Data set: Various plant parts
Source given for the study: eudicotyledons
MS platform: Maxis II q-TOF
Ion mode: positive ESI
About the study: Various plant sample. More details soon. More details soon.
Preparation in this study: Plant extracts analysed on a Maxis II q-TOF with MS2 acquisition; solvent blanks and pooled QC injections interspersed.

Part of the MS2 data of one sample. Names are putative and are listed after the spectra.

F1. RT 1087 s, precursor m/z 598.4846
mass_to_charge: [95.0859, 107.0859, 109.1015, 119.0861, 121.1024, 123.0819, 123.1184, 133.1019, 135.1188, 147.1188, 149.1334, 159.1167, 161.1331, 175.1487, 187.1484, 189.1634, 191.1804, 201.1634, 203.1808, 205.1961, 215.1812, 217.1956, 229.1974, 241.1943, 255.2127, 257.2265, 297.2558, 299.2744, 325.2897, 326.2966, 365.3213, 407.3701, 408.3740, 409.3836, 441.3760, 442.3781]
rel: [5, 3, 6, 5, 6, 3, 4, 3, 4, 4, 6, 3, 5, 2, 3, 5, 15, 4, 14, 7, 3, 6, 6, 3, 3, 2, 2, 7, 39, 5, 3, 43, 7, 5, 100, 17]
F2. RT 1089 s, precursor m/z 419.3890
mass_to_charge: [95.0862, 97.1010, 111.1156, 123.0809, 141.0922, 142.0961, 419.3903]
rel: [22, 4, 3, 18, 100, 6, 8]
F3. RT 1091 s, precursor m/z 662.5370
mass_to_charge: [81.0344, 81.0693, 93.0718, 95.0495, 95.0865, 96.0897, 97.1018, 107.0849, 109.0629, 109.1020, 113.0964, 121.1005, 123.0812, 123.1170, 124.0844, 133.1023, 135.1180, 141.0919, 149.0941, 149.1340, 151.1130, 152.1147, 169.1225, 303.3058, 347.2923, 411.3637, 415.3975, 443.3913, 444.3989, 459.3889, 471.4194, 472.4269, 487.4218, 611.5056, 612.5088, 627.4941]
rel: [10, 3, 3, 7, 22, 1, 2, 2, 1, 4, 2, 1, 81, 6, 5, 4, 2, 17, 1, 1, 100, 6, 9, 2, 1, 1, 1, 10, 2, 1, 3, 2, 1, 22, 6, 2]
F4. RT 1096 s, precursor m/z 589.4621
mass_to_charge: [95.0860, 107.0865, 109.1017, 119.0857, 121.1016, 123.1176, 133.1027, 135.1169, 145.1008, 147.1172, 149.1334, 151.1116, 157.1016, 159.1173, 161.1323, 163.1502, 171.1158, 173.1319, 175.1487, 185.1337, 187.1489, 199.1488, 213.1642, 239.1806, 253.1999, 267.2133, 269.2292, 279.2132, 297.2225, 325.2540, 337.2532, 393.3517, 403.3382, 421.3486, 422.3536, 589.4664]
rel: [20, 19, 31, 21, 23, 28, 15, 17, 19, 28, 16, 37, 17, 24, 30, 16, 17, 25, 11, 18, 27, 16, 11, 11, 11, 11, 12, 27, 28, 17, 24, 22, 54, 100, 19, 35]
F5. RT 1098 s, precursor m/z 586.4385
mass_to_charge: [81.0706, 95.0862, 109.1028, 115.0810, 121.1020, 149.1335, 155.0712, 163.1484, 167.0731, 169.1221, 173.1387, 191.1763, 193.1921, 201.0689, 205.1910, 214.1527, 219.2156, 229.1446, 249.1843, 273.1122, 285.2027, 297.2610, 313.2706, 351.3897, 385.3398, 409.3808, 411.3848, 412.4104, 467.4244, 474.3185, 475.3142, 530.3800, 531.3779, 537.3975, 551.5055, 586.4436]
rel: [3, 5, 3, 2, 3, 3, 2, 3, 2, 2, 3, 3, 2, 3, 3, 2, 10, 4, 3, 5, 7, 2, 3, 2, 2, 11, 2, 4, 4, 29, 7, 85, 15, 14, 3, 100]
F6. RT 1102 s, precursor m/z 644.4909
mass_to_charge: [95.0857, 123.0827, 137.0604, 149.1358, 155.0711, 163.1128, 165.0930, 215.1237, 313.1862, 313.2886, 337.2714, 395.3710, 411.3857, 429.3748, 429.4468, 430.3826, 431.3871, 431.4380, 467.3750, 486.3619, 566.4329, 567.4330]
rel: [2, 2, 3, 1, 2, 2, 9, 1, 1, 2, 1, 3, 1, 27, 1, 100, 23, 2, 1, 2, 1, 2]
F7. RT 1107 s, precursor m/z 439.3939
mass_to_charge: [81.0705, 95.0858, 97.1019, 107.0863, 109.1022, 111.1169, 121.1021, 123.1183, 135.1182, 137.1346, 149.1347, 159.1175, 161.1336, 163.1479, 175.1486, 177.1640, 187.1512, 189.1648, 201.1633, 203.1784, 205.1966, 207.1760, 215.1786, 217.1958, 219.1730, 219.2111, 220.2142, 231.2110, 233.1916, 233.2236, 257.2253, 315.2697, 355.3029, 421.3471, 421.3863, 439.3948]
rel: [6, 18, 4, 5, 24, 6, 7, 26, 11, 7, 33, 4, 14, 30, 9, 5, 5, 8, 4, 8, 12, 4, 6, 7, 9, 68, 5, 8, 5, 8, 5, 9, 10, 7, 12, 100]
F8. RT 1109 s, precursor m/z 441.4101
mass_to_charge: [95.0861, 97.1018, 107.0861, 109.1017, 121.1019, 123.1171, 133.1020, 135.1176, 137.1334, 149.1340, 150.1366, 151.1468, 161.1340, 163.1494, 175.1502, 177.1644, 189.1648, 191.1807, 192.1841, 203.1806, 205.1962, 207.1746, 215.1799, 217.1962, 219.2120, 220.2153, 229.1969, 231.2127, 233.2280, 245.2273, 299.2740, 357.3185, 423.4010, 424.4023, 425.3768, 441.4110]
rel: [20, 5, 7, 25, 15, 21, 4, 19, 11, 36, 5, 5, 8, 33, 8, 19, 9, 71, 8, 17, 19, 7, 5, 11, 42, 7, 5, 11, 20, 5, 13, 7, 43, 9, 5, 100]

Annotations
F1 (598.4846): Likely formula C38H60O4 ([M+NH4]+, ion C38H64NO4+). Confidence 0.91.
Peaks:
95.0859 = C7H11+
109.1015 = C8H13+
119.0861 = C9H11+
189.1634 = C14H21+
191.1804 = C14H23+
201.1634 = C15H21+
203.1808 = C15H23+
205.1961 = C15H25+
217.1956 = C16H25+
229.1974 = C17H25+
299.2744 = C22H35+
325.2897 = C24H37+
407.3701 = C30H47+
409.3836 = C30H49+
441.3760 = C30H49O2+
F2 (419.3890): Composition C28H51O2+; not identified further. Possibly formed in the source. Confidence 0.97.
Peaks:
95.0862 = C7H11+
97.1010 = C7H13+
123.0809 = C8H11O+
141.0922 = C8H13O2+
419.3903 = C28H51O2+ precursor
F3 (662.5370): Likely formula C40H68O6 ([M+NH4]+, ion C40H72NO6+). Confidence 0.92.
Peaks:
81.0344 = C5H5O+
95.0495 = C6H7O+
95.0865 = C7H11+
123.0812 = C8H11O+
141.0919 = C8H13O2+
151.1130 = C10H15O+
169.1225 = C10H17O2+
443.3913 = C30H51O2+
F4 (589.4621): Composition C40H61O3+; not identified further.
Peaks:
95.0860 = C7H11+
107.0865 = C8H11+
109.1017 = C8H13+
119.0857 = C9H11+
145.1008 = C11H13+
151.1116 = C10H15O+
157.1016 = C12H13+
185.1337 = C14H17+
187.1489 = C14H19+
199.1488 = C15H19+
213.1642 = C16H21+
239.1806 = C18H23+
267.2133 = C20H27+
269.2292 = C20H29+
279.2132 = C21H27+
297.2225 = C21H29O+
325.2540 = C23H33O+
337.2532 = C24H33O+
393.3517 = C29H45+
403.3382 = C30H43+
421.3486 = C30H45O+
589.4664 = C40H61O3+ precursor
F5 (586.4385): No confident match or formula.
F6 (644.4909): Unassigned.
F7 (439.3939): Composition C31H51O+; not identified further. Class: Prenol lipids. Confidence 1.00.
Peaks:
81.0705 = C6H9+
95.0858 = C7H11+
97.1019 = C7H13+
107.0863 = C8H11+
109.1022 = C8H13+
111.1169 = C8H15+
177.1640 = C13H21+
189.1648 = C14H21+
201.1633 = C15H21+
205.1966 = C15H25+
207.1760 = C14H23O+
217.1958 = C16H25+
219.2111 = C16H27+
231.2110 = C17H27+
233.1916 = C16H25O+
315.2697 = C22H35O+
355.3029 = C25H39O+ (loss of C6H12)
421.3863 = C31H49+ (loss of H2O)
439.3948 = C31H51O+ precursor
F8 (441.4101): Composition C31H53O+; not identified further. Class: Prenol lipids. Confidence 1.00.
Peaks:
95.0861 = C7H11+
97.1018 = C7H13+
107.0861 = C8H11+
109.1017 = C8H13+
137.1334 = C10H17+
177.1644 = C13H21+
189.1648 = C14H21+
191.1807 = C14H23+
203.1806 = C15H23+
205.1962 = C15H25+
207.1746 = C14H23O+
215.1799 = C16H23+
217.1962 = C16H25+
219.2120 = C16H27+
229.1969 = C17H25+
231.2127 = C17H27+
233.2280 = C17H29+
245.2273 = C18H29+
299.2740 = C22H35+
357.3185 = C25H41O+ (loss of C6H12)
423.4010 = C31H51+ (loss of H2O)
425.3768 = C30H49O+ (loss of CH4)
441.4110 = C31H53O+ precursor
